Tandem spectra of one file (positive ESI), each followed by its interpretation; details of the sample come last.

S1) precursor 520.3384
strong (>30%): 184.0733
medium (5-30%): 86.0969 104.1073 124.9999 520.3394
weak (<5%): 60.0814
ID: Level 3: LPC 18:2 | C26H50NO7P | [M+H]+. The chain is known only by its carbons and double bonds. It comes off at 171 s.
Peak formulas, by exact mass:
  520.3394 C26H51NO7P+ (precursor)
  184.0733 C5H15NO4P+
  124.9999 C2H6O4P+
  104.1073 C5H14NO+
  86.0969 C5H12N+
  60.0814 C3H10N+

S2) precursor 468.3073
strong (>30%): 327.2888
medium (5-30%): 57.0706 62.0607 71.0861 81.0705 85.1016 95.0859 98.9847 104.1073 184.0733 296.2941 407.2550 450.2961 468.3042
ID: Composition C22H47NO7P+; not identified further. Confidence 1.00. It comes off at 178 s.
Peak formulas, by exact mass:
  468.3042 C22H47NO7P+ (precursor)
  407.2550 C20H40O6P+
  327.2888 C20H39O3+
  296.2941 C19H38NO+
  184.0733 C5H15NO4P+
  104.1073 C5H14NO+
  98.9847 H4O4P+
  95.0859 C7H11+
  85.1016 C6H13+
  81.0705 C6H9+
  71.0861 C5H11+
  62.0607 C2H8NO+
  57.0706 C4H9+

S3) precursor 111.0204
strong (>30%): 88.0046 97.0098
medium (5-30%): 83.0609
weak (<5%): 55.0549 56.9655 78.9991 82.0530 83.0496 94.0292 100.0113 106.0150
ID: Not annotated. It comes off at 106 s.

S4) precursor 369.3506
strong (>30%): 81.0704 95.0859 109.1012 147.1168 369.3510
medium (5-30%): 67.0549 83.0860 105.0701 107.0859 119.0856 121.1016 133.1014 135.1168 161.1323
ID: Formula only (level 4): ion C27H45+; adduct uncertain. It comes off at 96 s.
Peak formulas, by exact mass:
  369.3510 C27H45+ (precursor)
  161.1323 C12H17+
  147.1168 C11H15+
  135.1168 C10H15+
  133.1014 C10H13+
  121.1016 C9H13+
  119.0856 C9H11+
  109.1012 C8H13+
  107.0859 C8H11+
  105.0701 C8H9+
  95.0859 C7H11+
  83.0860 C6H11+
  81.0704 C6H9+
  67.0549 C5H7+

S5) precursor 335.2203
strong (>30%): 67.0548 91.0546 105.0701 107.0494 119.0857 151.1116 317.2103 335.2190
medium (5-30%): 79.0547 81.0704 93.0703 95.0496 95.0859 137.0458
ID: No confident match or formula. It comes off at 164 s.

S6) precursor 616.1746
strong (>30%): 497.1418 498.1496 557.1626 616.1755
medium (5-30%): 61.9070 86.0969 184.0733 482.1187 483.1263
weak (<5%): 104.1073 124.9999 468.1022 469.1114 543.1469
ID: Unassigned. It comes off at 165 s.

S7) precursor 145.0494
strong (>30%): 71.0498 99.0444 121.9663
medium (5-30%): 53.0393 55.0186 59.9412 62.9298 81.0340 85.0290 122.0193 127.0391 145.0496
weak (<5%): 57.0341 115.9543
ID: Composition C6H9O4+; not identified further. Confidence 0.99. It comes off at 101 s.
Peak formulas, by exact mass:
  145.0496 C6H9O4+ (precursor)
  127.0391 C6H7O3+
  99.0444 C5H7O2+
  85.0290 C4H5O2+
  81.0340 C5H5O+
  71.0498 C4H7O+
  57.0341 C3H5O+
  55.0186 C3H3O+
  53.0393 C4H5+

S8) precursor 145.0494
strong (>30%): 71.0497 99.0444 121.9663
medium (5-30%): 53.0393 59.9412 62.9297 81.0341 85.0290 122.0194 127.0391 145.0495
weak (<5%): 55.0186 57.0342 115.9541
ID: Composition C6H9O4+; not identified further. Confidence 0.99. It comes off at 91 s.
Peak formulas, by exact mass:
  145.0495 C6H9O4+ (precursor)
  127.0391 C6H7O3+
  99.0444 C5H7O2+
  85.0290 C4H5O2+
  81.0341 C5H5O+
  71.0497 C4H7O+
  57.0342 C3H5O+
  55.0186 C3H3O+
  53.0393 C4H5+

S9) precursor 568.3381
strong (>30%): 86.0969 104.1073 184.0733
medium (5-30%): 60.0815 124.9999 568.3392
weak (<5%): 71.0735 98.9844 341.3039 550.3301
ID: [M+H]+ of LPC 22:6, C30H50NO7P (rule-based lipid annotation). The chain is known only by its carbons and double bonds. It comes off at 182 s.
Peak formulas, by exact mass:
  568.3392 C30H51NO7P+ (precursor)
  184.0733 C5H15NO4P+
  124.9999 C2H6O4P+
  104.1073 C5H14NO+
  86.0969 C5H12N+
  60.0815 C3H10N+

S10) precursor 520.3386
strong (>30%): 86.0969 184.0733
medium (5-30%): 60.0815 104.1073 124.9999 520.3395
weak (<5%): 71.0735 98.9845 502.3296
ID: [M+H]+ of LPC 18:2, C26H50NO7P (rule-based lipid annotation). The chain is known only by its carbons and double bonds. It comes off at 182 s.
Peak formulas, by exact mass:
  520.3395 C26H51NO7P+ (precursor)
  184.0733 C5H15NO4P+
  124.9999 C2H6O4P+
  104.1073 C5H14NO+
  86.0969 C5H12N+
  60.0815 C3H10N+

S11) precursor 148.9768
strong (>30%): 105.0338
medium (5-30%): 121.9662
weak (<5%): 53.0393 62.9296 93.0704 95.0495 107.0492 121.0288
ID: No confident match or formula. It comes off at 113 s.

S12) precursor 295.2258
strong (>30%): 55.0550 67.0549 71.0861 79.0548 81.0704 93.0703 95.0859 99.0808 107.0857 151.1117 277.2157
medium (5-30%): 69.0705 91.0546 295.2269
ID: Composition C18H31O3+; not identified further. Confidence 1.00. It comes off at 167 s.
Peak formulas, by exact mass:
  295.2269 C18H31O3+ (precursor)
  277.2157 C18H29O2+
  151.1117 C10H15O+
  107.0857 C8H11+
  99.0808 C6H11O+
  95.0859 C7H11+
  93.0703 C7H9+
  91.0546 C7H7+
  81.0704 C6H9+
  79.0548 C6H7+
  71.0861 C5H11+
  69.0705 C5H9+
  67.0549 C5H7+
  55.0550 C4H7+

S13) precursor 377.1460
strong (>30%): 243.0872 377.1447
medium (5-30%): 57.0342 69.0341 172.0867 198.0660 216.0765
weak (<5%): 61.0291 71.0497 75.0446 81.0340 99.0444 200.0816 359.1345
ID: [M+H]+ of Riboflavin (C17H20N4O6); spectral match. Cc1cc2nc3c(=O)[nH]c(=O)nc-3n(CC(O)C(O)C(O)CO)c2cc1C No standard was run, so an isomer is possible. It comes off at 131 s.
Peak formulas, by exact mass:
  377.1447 C17H21N4O6+ (precursor)
  359.1345 C17H19N4O5+
  216.0765 C11H10N3O2+
  200.0816 C11H10N3O+
  198.0660 C11H8N3O+
  172.0867 C10H10N3+
  99.0444 C5H7O2+
  81.0340 C5H5O+
  75.0446 C3H7O2+
  71.0497 C4H7O+
  69.0341 C4H5O+
  61.0291 C2H5O2+
  57.0342 C3H5O+

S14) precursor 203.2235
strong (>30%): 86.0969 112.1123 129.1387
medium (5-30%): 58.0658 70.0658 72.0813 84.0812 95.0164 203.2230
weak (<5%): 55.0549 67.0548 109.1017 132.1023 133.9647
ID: C10H26N4, seen as [M+H]+. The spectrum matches Spermine, NCCCNCCCCNCCCN (MSI level 2). Regioisomers cannot be ruled out by MS2. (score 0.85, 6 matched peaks). It comes off at 125 s.
Peak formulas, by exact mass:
  203.2230 C10H27N4+ (precursor)
  129.1387 C7H17N2+ (piece *CCCCNCCCN)
  84.0812 C5H10N+
  72.0813 C4H10N+
  70.0658 C4H8N+
  58.0658 C3H8N+

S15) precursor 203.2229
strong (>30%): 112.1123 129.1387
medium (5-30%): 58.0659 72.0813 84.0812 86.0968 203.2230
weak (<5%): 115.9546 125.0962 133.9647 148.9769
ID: Level 2: Spermine | C10H26N4 | [M+H]+ | NCCCNCCCCNCCCN A positional isomer or stereoisomer could give the same spectrum. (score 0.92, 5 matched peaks). It comes off at 93 s.
Peak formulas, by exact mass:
  203.2230 C10H27N4+ (precursor)
  129.1387 C7H17N2+ (piece *CCCCNCCCN)
  84.0812 C5H10N+
  72.0813 C4H10N+
  58.0659 C3H8N+

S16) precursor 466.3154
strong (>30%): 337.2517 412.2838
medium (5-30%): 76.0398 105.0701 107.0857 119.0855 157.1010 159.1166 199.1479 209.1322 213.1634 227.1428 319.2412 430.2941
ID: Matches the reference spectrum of glycocholic acid. Formula C26H43NO6, ion [M+H]+, structure CC(CCC(=O)NCC(=O)O)C1CCC2C3C(O)CC4CC(O)CCC4(C)C3CC(O)C12C. Regioisomers cannot be ruled out by MS2. It comes off at 154 s.
Peak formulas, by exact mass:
  430.2941 C26H40NO4+
  337.2517 C24H33O+
  319.2412 C24H31+
  227.1428 C16H19O+
  213.1634 C16H21+
  209.1322 C16H17+
  199.1479 C15H19+
  159.1166 C12H15+
  157.1010 C12H13+
  119.0855 C9H11+
  107.0857 C8H11+
  105.0701 C8H9+
  76.0398 C2H6NO2+

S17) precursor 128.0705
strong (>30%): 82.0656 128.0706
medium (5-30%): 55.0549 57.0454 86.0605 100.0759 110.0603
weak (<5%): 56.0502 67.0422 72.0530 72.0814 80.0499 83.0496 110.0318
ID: Composition C6H10NO2+; not identified further. Confidence 1.00. It comes off at 107 s.
Peak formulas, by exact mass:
  128.0706 C6H10NO2+ (precursor)
  110.0603 C6H8NO+
  100.0759 C5H10NO+
  86.0605 C4H8NO+
  82.0656 C5H8N+
  80.0499 C5H6N+
  56.0502 C3H6N+
  55.0549 C4H7+

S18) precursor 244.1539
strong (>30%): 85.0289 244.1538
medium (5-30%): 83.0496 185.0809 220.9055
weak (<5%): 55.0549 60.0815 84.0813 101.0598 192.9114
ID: CAR 5:1, C12H22NO4, [M]+ (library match). Double-bond position and branching are not determined. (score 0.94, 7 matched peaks). It comes off at 102 s.
Peak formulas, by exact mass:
  244.1538 C12H22NO4+ (precursor)
  185.0809 C9H13O4+
  101.0598 C5H9O2+
  85.0289 C4H5O2+
  83.0496 C5H7O+
  60.0815 C3H10N+
  55.0549 C4H7+

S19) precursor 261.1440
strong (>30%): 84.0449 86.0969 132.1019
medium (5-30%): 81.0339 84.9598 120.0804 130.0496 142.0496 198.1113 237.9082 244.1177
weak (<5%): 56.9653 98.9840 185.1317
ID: C11H20N2O5, seen as [M+H]+. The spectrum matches gamma-Glutamylleucine, CC(C)CC(N=C(O)CCC(N)C(=O)O)C(=O)O (MSI level 2). Stereochemistry is not determined. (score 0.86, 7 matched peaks). It comes off at 102 s.
Peak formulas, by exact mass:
  244.1177 C11H18NO5+
  142.0496 C6H8NO3+
  132.1019 C6H14NO2+
  130.0496 C5H8NO3+
  86.0969 C5H12N+
  84.0449 C4H6NO+

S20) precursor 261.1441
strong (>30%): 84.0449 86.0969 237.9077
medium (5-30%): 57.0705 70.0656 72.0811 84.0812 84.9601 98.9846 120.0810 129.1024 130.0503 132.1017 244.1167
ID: Likely formula C11H20N2O5 ([M+H]+, ion C11H21N2O5+). Confidence 0.98. It comes off at 118 s.
Peak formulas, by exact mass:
  132.1017 C6H14NO2+
  130.0503 C5H8NO3+
  129.1024 C6H13N2O+
  120.0810 C8H10N+
  86.0969 C5H12N+
  84.0812 C5H10N+
  84.0449 C4H6NO+
  72.0811 C4H10N+
  70.0656 C4H8N+
  57.0705 C4H9+
Candidates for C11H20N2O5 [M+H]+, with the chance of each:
  0.13 gamma-Glutamylleucine, CC(C)CC(NC(=O)CCC(N)C(=O)O)C(=O)O
  0.10 gamma-Glu-Ile, CCC(C)C(NC(=O)CCC(N)C(=O)O)C(=O)O
  0.06 Leu-Glu, CC(C)CC(N)C(=O)NC(CCC(=O)O)C(=O)O
  0.05 2-[[(4S)-4-amino-4-carboxybutanoyl]amino]hexanoic acid, CCCCC(NC(=O)CCC(N)C(=O)O)C(=O)O
  0.03 Glu-Leu, CC(C)CC(NC(=O)C(N)CCC(=O)O)C(=O)O
  0.63 other

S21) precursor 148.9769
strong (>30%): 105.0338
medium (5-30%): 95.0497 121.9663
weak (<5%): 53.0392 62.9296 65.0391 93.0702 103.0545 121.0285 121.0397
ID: Unknown. It comes off at 99 s.

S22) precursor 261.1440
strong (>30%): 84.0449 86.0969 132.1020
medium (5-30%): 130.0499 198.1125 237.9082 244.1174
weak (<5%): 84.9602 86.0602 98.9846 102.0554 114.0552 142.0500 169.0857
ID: [M+H]+ of gamma-Glutamylleucine (C11H20N2O5); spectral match. CC(C)CC(N=C(O)CCC(N)C(=O)O)C(=O)O Isomers are not excluded. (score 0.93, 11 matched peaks). It comes off at 91 s.
Peak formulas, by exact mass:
  244.1174 C11H18NO5+
  198.1125 C10H16NO3+
  169.0857 C9H13O3+
  142.0500 C6H8NO3+
  132.1020 C6H14NO2+
  130.0499 C5H8NO3+
  102.0554 C4H8NO2+
  86.0969 C5H12N+
  86.0602 C4H8NO+
  84.0449 C4H6NO+

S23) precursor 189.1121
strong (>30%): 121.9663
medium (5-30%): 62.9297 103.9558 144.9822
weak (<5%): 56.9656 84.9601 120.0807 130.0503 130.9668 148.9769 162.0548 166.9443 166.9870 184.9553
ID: No annotation. It comes off at 116 s.

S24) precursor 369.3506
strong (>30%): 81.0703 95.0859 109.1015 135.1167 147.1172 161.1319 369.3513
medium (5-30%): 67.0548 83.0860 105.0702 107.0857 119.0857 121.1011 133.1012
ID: Precursor ion composition C27H45+; no structure assigned. It comes off at 108 s.
Peak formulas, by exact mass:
  369.3513 C27H45+ (precursor)
  161.1319 C12H17+
  147.1172 C11H15+
  135.1167 C10H15+
  133.1012 C10H13+
  121.1011 C9H13+
  119.0857 C9H11+
  109.1015 C8H13+
  107.0857 C8H11+
  105.0702 C8H9+
  95.0859 C7H11+
  83.0860 C6H11+
  81.0703 C6H9+
  67.0548 C5H7+

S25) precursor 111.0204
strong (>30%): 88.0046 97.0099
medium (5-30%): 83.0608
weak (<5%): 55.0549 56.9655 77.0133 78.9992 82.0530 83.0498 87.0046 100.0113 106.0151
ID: Unassigned. It comes off at 95 s.

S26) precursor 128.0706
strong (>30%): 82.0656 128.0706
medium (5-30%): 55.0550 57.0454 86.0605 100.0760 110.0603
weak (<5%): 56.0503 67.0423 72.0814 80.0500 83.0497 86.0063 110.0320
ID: Composition C6H10NO2+; not identified further. Confidence 1.00. It comes off at 96 s.
Peak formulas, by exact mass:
  128.0706 C6H10NO2+ (precursor)
  110.0603 C6H8NO+
  100.0760 C5H10NO+
  86.0605 C4H8NO+
  82.0656 C5H8N+
  55.0550 C4H7+

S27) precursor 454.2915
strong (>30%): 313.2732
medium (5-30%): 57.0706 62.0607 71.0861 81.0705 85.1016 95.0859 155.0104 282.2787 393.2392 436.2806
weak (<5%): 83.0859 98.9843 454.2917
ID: Fragments are those of a lysophosphatidylethanolamine. Mass fits LPE 16:0, C21H44NO7P, as [M+H]+. It comes off at 180 s.
Peak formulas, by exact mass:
  454.2917 C21H45NO7P+ (precursor)
  393.2392 C19H38O6P+
  313.2732 C19H37O3+
  282.2787 C18H36NO+
  155.0104 C3H8O5P+
  95.0859 C7H11+
  85.1016 C6H13+
  81.0705 C6H9+
  71.0861 C5H11+
  62.0607 C2H8NO+
  57.0706 C4H9+

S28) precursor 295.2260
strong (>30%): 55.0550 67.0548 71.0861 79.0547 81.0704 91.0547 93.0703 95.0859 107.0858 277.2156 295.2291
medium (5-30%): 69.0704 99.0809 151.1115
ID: Composition C18H31O3+; not identified further. Confidence 1.00. It comes off at 156 s.
Peak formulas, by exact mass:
  295.2291 C18H31O3+ (precursor)
  277.2156 C18H29O2+
  151.1115 C10H15O+
  107.0858 C8H11+
  99.0809 C6H11O+
  95.0859 C7H11+
  93.0703 C7H9+
  91.0547 C7H7+
  81.0704 C6H9+
  79.0547 C6H7+
  71.0861 C5H11+
  69.0704 C5H9+
  67.0548 C5H7+
  55.0550 C4H7+

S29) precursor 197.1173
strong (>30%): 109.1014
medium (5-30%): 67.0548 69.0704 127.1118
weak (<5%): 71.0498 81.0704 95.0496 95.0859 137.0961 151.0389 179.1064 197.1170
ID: Composition C11H17O3+; not identified further. Confidence 0.98. It comes off at 145 s.
Peak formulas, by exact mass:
  197.1170 C11H17O3+ (precursor)
  127.1118 C8H15O+
  109.1014 C8H13+
  71.0498 C4H7O+
  69.0704 C5H9+
  67.0548 C5H7+

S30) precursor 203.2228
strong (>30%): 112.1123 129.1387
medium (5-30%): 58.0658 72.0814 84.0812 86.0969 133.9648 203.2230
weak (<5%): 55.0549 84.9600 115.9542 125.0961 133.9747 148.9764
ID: Neutral formula C10H26N4 ([M+H]+); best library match Spermine, SMILES NCCCNCCCCNCCCN. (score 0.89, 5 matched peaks). It comes off at 104 s.
Peak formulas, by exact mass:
  203.2230 C10H27N4+ (precursor)
  129.1387 C7H17N2+ (piece *CCCCNCCCN)
  84.0812 C5H10N+
  72.0814 C4H10N+
  58.0658 C3H8N+

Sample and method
Organism: Golden Syrian hamster
Instrument: Q Exactive Plus
Health: infected with Leishmania donovani
Method: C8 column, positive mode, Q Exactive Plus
Material: liver
Treatment: no antibiotics
Project: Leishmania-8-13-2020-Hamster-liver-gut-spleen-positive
